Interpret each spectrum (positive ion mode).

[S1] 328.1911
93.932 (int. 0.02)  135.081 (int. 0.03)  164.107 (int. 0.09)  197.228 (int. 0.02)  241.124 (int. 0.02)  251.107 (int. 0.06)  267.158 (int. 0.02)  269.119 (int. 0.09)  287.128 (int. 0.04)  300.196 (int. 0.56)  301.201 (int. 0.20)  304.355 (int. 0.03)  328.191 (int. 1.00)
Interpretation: Composition C20H26NO3+; not identified further. Estimated probability 0.99. Retention 5.3 min.
Peak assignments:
  m/z 328.191 C20H26NO3+ (precursor)
  m/z 300.196 C19H26NO2+
  m/z 269.119 C17H17O3+
  m/z 251.107 C17H15O2+
  m/z 164.107 C10H14NO+
  m/z 135.081 C9H11O+

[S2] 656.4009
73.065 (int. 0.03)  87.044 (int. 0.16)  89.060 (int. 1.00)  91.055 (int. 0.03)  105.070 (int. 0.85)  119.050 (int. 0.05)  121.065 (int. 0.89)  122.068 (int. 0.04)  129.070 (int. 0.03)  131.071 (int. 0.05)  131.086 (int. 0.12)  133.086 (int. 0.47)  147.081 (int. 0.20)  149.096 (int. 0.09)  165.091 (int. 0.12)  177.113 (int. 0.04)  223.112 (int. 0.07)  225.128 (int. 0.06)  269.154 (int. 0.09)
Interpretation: Likely formula C34H54O11 ([M+NH4]+, ion C34H58NO11+). Estimated probability 0.97. Retention 5.1 min.
Chance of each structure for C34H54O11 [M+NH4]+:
  CC(c1ccccc1)c1ccc(OCCOCCOCCOCCOCCOCCOCCOCCOCCOCCO)cc1 (in silico) (8%)
  CC(c1ccccc1)c1ccccc1OCCOCCOCCOCCOCCOCCOCCOCCOCCOCCO (in silico) (3%)
  something else (89%)
Peak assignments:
  m/z 269.154 C18H21O2+
  m/z 225.128 C16H17O+
  m/z 223.112 C16H15O+
  m/z 177.113 C8H17O4+
  m/z 165.091 C10H13O2+
  m/z 149.096 C10H13O+
  m/z 147.081 C10H11O+
  m/z 133.086 C6H13O3+
  m/z 131.086 C10H11+
  m/z 131.071 C6H11O3+
  m/z 121.065 C8H9O+
  m/z 119.050 C8H7O+
  m/z 105.070 C8H9+
  m/z 89.060 C4H9O2+
  m/z 87.044 C4H7O2+

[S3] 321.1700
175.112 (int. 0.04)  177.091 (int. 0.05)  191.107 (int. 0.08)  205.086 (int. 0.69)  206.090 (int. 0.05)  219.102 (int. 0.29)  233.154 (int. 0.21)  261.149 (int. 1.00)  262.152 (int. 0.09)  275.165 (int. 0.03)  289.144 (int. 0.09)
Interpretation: Likely formula C18H24O5 ([M+H]+, ion C18H25O5+). Estimated probability 0.91. Retention 5.4 min.
Peak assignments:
  m/z 289.144 C17H21O4+
  m/z 261.149 C16H21O3+
  m/z 233.154 C15H21O2+
  m/z 219.102 C13H15O3+
  m/z 205.086 C12H13O3+
  m/z 191.107 C12H15O2+
  m/z 177.091 C11H13O2+
  m/z 175.112 C12H15O+

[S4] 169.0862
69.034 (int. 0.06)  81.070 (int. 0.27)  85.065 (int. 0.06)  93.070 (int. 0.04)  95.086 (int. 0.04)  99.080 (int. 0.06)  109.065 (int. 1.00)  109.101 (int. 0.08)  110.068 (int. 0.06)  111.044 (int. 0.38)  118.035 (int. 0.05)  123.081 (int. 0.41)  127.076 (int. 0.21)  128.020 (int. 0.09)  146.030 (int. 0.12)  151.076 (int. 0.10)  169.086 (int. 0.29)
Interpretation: Composition C9H13O3+; not identified further. Estimated probability 1.00. Retention 5.1 min.
Peak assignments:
  m/z 169.086 C9H13O3+ (precursor)
  m/z 151.076 C9H11O2+
  m/z 127.076 C7H11O2+
  m/z 111.044 C6H7O2+
  m/z 109.065 C7H9O+
  m/z 99.080 C6H11O+
  m/z 95.086 C7H11+
  m/z 93.070 C7H9+
  m/z 85.065 C5H9O+
  m/z 81.070 C6H9+
  m/z 69.034 C4H5O+

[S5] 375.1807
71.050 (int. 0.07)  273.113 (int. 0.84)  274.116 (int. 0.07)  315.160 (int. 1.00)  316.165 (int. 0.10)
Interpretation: Likely formula C21H26O6 ([M+H]+, ion C21H27O6+). Estimated probability 0.99. Retention 5.4 min.
Peak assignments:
  m/z 315.160 C19H23O4+
  m/z 273.113 C16H17O4+
  m/z 71.050 C4H7O+

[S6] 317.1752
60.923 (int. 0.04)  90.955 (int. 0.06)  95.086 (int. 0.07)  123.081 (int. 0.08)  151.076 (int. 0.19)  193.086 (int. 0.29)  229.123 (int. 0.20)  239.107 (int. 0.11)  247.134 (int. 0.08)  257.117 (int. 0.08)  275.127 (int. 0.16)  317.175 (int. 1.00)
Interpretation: Likely formula C19H24O4 ([M+H]+, ion C19H25O4+). Estimated probability 0.95. Retention 5.3 min.
Peak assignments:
  m/z 317.175 C19H25O4+ (precursor)
  m/z 275.127 C16H19O4+
  m/z 247.134 C15H19O3+
  m/z 239.107 C16H15O2+
  m/z 229.123 C15H17O2+
  m/z 193.086 C11H13O3+
  m/z 151.076 C9H11O2+
  m/z 95.086 C7H11+

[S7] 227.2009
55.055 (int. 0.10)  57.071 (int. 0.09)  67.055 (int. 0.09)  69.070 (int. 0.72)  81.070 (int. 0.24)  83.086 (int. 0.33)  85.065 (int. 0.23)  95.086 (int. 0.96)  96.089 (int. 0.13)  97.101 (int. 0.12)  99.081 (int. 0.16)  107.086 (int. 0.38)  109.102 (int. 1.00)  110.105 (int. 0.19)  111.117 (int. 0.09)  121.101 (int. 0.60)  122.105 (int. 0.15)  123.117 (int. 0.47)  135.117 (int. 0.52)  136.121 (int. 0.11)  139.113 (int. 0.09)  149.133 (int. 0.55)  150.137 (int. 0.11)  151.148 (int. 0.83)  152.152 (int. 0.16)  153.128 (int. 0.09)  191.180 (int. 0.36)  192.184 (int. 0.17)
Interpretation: Likely formula C14H26O2 ([M+H]+, ion C14H27O2+). Estimated probability 0.94. Retention 5.1 min.
Peak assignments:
  m/z 191.180 C14H23+
  m/z 153.128 C10H17O+
  m/z 151.148 C11H19+
  m/z 149.133 C11H17+
  m/z 139.113 C9H15O+
  m/z 123.117 C9H15+
  m/z 121.101 C9H13+
  m/z 111.117 C8H15+
  m/z 109.102 C8H13+
  m/z 107.086 C8H11+
  m/z 99.081 C6H11O+
  m/z 97.101 C7H13+
  m/z 95.086 C7H11+
  m/z 85.065 C5H9O+
  m/z 83.086 C6H11+
  m/z 81.070 C6H9+
  m/z 69.070 C5H9+
  m/z 67.055 C5H7+
  m/z 57.071 C4H9+
  m/z 55.055 C4H7+

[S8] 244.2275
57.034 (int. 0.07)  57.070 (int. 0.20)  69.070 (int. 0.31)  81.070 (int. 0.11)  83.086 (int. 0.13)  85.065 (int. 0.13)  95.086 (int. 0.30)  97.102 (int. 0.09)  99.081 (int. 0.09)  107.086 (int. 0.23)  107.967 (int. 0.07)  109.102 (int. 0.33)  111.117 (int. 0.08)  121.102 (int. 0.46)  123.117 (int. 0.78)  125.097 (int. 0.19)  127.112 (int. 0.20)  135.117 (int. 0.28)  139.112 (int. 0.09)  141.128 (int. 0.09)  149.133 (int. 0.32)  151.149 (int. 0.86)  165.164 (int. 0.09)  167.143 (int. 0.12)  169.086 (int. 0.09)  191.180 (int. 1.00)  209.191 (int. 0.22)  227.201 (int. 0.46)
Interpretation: Composition C14H30NO2+; not identified further. Estimated probability 1.00. Retention 5.2 min.
Peak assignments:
  m/z 227.201 C14H27O2+
  m/z 209.191 C14H25O+
  m/z 191.180 C14H23+
  m/z 167.143 C11H19O+
  m/z 165.164 C12H21+
  m/z 151.149 C11H19+
  m/z 149.133 C11H17+
  m/z 141.128 C9H17O+
  m/z 127.112 C8H15O+
  m/z 125.097 C8H13O+
  m/z 123.117 C9H15+
  m/z 121.102 C9H13+
  m/z 111.117 C8H15+
  m/z 109.102 C8H13+
  m/z 107.086 C8H11+
  m/z 99.081 C6H11O+
  m/z 97.102 C7H13+
  m/z 95.086 C7H11+
  m/z 85.065 C5H9O+
  m/z 83.086 C6H11+
  m/z 81.070 C6H9+
  m/z 69.070 C5H9+
  m/z 57.070 C4H9+
  m/z 57.034 C3H5O+

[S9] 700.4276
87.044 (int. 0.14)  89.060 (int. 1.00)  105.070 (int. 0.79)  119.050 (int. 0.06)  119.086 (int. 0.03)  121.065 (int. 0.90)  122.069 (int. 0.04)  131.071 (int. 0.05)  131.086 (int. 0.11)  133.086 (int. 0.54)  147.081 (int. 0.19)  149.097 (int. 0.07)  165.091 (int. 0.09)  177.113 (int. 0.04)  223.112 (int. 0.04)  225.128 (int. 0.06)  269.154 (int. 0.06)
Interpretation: Likely formula C36H58O12 ([M+NH4]+, ion C36H62NO12+). Estimated probability 0.96. Retention 5.1 min.
Peak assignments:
  m/z 269.154 C18H21O2+
  m/z 225.128 C16H17O+
  m/z 165.091 C10H13O2+
  m/z 149.097 C10H13O+
  m/z 147.081 C10H11O+
  m/z 133.086 C6H13O3+
  m/z 131.086 C10H11+
  m/z 131.071 C6H11O3+
  m/z 121.065 C8H9O+
  m/z 119.050 C8H7O+
  m/z 105.070 C8H9+
  m/z 89.060 C4H9O2+
  m/z 87.044 C4H7O2+

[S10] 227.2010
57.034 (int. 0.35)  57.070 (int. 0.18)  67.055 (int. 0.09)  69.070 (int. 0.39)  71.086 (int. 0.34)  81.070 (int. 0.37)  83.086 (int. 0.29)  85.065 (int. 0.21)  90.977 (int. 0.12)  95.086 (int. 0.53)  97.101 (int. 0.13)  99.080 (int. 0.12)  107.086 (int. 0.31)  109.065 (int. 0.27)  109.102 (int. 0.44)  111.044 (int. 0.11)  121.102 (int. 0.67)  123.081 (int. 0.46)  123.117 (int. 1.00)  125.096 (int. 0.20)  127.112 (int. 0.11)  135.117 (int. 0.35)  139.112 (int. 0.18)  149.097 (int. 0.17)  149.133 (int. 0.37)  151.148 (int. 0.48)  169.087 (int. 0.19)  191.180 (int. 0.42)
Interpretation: Likely formula C14H26O2 ([M+H]+, ion C14H27O2+). Estimated probability 0.93. Retention 5.3 min.
Peak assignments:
  m/z 191.180 C14H23+
  m/z 151.148 C11H19+
  m/z 149.133 C11H17+
  m/z 139.112 C9H15O+
  m/z 127.112 C8H15O+
  m/z 125.096 C8H13O+
  m/z 123.117 C9H15+
  m/z 121.102 C9H13+
  m/z 109.102 C8H13+
  m/z 109.065 C7H9O+
  m/z 107.086 C8H11+
  m/z 99.080 C6H11O+
  m/z 97.101 C7H13+
  m/z 95.086 C7H11+
  m/z 85.065 C5H9O+
  m/z 83.086 C6H11+
  m/z 81.070 C6H9+
  m/z 71.086 C5H11+
  m/z 69.070 C5H9+
  m/z 67.055 C5H7+
  m/z 57.070 C4H9+
  m/z 57.034 C3H5O+

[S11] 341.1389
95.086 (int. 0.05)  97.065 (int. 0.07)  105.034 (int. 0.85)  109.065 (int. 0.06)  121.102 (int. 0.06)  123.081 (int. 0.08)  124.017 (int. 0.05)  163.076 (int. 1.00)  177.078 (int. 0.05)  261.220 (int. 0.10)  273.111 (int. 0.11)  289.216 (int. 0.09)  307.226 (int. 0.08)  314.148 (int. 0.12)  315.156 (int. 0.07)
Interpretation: Composition C20H21O5+; not identified further. Likely class: Benzene and substituted derivatives. Estimated probability 0.99. Retention 5.4 min.
Peak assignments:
  m/z 163.076 C10H11O2+
  m/z 121.102 C9H13+
  m/z 109.065 C7H9O+
  m/z 105.034 C7H5O+
  m/z 97.065 C6H9O+
  m/z 95.086 C7H11+

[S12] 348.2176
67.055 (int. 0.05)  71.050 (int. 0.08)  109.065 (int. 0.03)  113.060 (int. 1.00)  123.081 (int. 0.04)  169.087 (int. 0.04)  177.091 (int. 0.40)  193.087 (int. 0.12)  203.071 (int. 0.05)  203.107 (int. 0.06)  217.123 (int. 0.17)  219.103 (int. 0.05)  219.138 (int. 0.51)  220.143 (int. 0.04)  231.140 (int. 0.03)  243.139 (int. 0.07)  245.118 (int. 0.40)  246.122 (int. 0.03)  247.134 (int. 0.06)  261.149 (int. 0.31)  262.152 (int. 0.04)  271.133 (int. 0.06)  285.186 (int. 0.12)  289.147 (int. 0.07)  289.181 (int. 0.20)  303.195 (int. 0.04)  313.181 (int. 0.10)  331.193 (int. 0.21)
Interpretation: Likely formula C20H26O4 ([M+NH4]+, ion C20H30NO4+). Estimated probability 0.98. Retention 5.4 min.
Peak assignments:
  m/z 331.193 C20H27O4+
  m/z 313.181 C20H25O3+
  m/z 303.195 C19H27O3+
  m/z 289.181 C18H25O3+
  m/z 285.186 C19H25O2+
  m/z 271.133 C17H19O3+
  m/z 261.149 C16H21O3+
  m/z 247.134 C15H19O3+
  m/z 245.118 C15H17O3+
  m/z 243.139 C16H19O2+
  m/z 219.138 C14H19O2+
  m/z 219.103 C13H15O3+
  m/z 217.123 C14H17O2+
  m/z 203.107 C13H15O2+
  m/z 203.071 C12H11O3+
  m/z 193.087 C11H13O3+
  m/z 177.091 C11H13O2+
  m/z 113.060 C6H9O2+
  m/z 71.050 C4H7O+
  m/z 67.055 C5H7+

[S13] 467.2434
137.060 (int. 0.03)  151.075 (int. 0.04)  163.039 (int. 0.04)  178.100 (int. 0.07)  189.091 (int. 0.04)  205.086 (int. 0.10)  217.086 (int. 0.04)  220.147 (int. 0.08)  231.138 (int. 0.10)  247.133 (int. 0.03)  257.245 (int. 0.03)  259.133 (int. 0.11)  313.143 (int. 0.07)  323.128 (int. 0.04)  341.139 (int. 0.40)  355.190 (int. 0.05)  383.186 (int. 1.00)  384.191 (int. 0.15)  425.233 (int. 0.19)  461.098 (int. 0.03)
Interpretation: Best ion formula, uncertain: C28H35O6+. Estimated probability 0.84. Retention 5.2 min.
Peak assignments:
  m/z 425.233 C26H33O5+
  m/z 383.186 C23H27O5+
  m/z 355.190 C22H27O4+
  m/z 341.139 C20H21O5+
  m/z 313.143 C19H21O4+
  m/z 259.133 C16H19O3+
  m/z 231.138 C15H19O2+
  m/z 205.086 C12H13O3+

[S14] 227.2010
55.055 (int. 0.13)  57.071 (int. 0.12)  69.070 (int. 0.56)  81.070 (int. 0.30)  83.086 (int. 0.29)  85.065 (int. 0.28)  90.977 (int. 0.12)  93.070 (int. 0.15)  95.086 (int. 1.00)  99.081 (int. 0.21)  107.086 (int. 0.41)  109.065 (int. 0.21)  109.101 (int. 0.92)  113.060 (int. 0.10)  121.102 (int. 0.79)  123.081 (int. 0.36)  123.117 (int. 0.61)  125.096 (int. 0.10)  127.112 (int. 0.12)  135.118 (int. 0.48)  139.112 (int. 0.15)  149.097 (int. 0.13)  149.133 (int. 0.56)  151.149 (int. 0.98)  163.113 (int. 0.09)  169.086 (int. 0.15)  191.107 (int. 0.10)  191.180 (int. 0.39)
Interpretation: Composition C14H27O2+; not identified further. Estimated probability 1.00. Retention 5.2 min.
Peak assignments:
  m/z 191.180 C14H23+
  m/z 151.149 C11H19+
  m/z 149.133 C11H17+
  m/z 139.112 C9H15O+
  m/z 127.112 C8H15O+
  m/z 125.096 C8H13O+
  m/z 123.117 C9H15+
  m/z 121.102 C9H13+
  m/z 113.060 C6H9O2+
  m/z 109.101 C8H13+
  m/z 109.065 C7H9O+
  m/z 107.086 C8H11+
  m/z 99.081 C6H11O+
  m/z 95.086 C7H11+
  m/z 93.070 C7H9+
  m/z 85.065 C5H9O+
  m/z 83.086 C6H11+
  m/z 81.070 C6H9+
  m/z 69.070 C5H9+
  m/z 57.071 C4H9+
  m/z 55.055 C4H7+

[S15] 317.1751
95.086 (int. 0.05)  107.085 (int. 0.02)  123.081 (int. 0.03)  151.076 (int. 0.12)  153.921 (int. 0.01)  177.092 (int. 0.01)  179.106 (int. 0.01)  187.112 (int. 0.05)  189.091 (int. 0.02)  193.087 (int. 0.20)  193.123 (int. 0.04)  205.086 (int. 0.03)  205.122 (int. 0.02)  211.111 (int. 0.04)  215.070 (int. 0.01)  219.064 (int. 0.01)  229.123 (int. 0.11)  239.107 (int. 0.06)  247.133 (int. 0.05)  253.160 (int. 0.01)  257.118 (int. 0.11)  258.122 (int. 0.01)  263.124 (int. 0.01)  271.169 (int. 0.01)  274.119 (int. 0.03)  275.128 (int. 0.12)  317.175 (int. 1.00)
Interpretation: Likely formula C19H24O4 ([M+H]+, ion C19H25O4+). Estimated probability 0.98. Retention 5.1 min.
Peak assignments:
  m/z 317.175 C19H25O4+ (precursor)
  m/z 275.128 C16H19O4+
  m/z 271.169 C18H23O2+
  m/z 257.118 C16H17O3+
  m/z 253.160 C18H21O+
  m/z 247.133 C15H19O3+
  m/z 239.107 C16H15O2+
  m/z 229.123 C15H17O2+
  m/z 211.111 C15H15O+
  m/z 205.122 C13H17O2+
  m/z 205.086 C12H13O3+
  m/z 193.123 C12H17O2+
  m/z 193.087 C11H13O3+
  m/z 189.091 C12H13O2+
  m/z 187.112 C13H15O+
  m/z 179.106 C11H15O2+
  m/z 177.092 C11H13O2+
  m/z 151.076 C9H11O2+
  m/z 107.085 C8H11+
  m/z 95.086 C7H11+

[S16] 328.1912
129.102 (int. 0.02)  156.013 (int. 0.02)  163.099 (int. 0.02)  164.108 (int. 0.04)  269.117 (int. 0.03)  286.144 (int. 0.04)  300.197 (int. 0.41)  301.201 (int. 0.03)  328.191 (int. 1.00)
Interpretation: Composition C20H26NO3+; not identified further. Estimated probability 0.99. Retention 5.2 min.
Peak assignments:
  m/z 328.191 C20H26NO3+ (precursor)
  m/z 300.197 C19H26NO2+
  m/z 286.144 C17H20NO3+
  m/z 164.108 C10H14NO+

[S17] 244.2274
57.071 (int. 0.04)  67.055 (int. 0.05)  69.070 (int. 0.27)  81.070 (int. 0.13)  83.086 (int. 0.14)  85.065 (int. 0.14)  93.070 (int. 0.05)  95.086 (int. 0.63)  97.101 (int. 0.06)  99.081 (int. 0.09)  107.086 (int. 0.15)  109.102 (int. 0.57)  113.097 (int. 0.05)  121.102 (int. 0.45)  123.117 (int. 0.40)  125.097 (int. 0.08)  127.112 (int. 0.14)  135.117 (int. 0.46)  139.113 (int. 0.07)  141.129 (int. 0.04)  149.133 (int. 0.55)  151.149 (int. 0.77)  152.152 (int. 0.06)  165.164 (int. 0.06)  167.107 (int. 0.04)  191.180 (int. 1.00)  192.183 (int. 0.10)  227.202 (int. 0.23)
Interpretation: Composition C14H30NO2+; not identified further. Estimated probability 1.00. Retention 5.1 min.
Peak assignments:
  m/z 227.202 C14H27O2+
  m/z 191.180 C14H23+
  m/z 165.164 C12H21+
  m/z 151.149 C11H19+
  m/z 149.133 C11H17+
  m/z 141.129 C9H17O+
  m/z 127.112 C8H15O+
  m/z 125.097 C8H13O+
  m/z 123.117 C9H15+
  m/z 121.102 C9H13+
  m/z 113.097 C7H13O+
  m/z 109.102 C8H13+
  m/z 107.086 C8H11+
  m/z 99.081 C6H11O+
  m/z 97.101 C7H13+
  m/z 95.086 C7H11+
  m/z 93.070 C7H9+
  m/z 85.065 C5H9O+
  m/z 83.086 C6H11+
  m/z 81.070 C6H9+
  m/z 69.070 C5H9+
  m/z 67.055 C5H7+

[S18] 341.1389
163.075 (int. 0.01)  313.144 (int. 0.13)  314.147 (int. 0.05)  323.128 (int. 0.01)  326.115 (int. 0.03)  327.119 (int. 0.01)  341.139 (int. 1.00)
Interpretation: Composition C20H21O5+; not identified further. Estimated probability 0.98. Retention 5.3 min.
Peak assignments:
  m/z 341.139 C20H21O5+ (precursor)
  m/z 326.115 C19H18O5+•
  m/z 323.128 C20H19O4+
  m/z 313.144 C19H21O4+
  m/z 163.075 C10H11O2+

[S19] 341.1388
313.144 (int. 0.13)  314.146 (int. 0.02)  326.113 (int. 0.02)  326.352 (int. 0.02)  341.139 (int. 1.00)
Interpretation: Composition C20H21O5+; not identified further. Estimated probability 0.90. Retention 5.3 min.
Peak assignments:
  m/z 341.139 C20H21O5+ (precursor)
  m/z 313.144 C19H21O4+

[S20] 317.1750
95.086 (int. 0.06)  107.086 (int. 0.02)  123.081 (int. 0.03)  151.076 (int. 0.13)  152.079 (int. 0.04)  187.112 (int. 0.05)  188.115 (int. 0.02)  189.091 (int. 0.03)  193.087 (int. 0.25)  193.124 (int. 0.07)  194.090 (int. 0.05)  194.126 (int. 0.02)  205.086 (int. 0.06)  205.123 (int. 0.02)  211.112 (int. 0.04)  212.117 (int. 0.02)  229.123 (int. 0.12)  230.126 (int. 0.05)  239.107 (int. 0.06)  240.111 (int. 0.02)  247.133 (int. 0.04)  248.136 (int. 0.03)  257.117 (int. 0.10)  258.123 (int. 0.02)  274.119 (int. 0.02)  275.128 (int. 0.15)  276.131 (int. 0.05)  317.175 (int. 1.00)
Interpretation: Likely formula C19H24O4 ([M+H]+, ion C19H25O4+). Estimated probability 0.96. Retention 5.1 min.
Peak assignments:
  m/z 317.175 C19H25O4+ (precursor)
  m/z 275.128 C16H19O4+
  m/z 257.117 C16H17O3+
  m/z 247.133 C15H19O3+
  m/z 239.107 C16H15O2+
  m/z 229.123 C15H17O2+
  m/z 211.112 C15H15O+
  m/z 205.123 C13H17O2+
  m/z 205.086 C12H13O3+
  m/z 193.087 C11H13O3+
  m/z 189.091 C12H13O2+
  m/z 187.112 C13H15O+
  m/z 151.076 C9H11O2+
  m/z 107.086 C8H11+
  m/z 95.086 C7H11+

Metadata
Source: Homo sapiens
MS platform: Q Exactive
Preparation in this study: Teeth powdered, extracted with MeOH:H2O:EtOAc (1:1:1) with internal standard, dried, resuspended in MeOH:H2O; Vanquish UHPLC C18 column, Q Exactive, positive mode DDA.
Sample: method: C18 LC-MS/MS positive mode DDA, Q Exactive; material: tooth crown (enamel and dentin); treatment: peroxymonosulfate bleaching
Project: phase 3 300 human teeth samples
Accession: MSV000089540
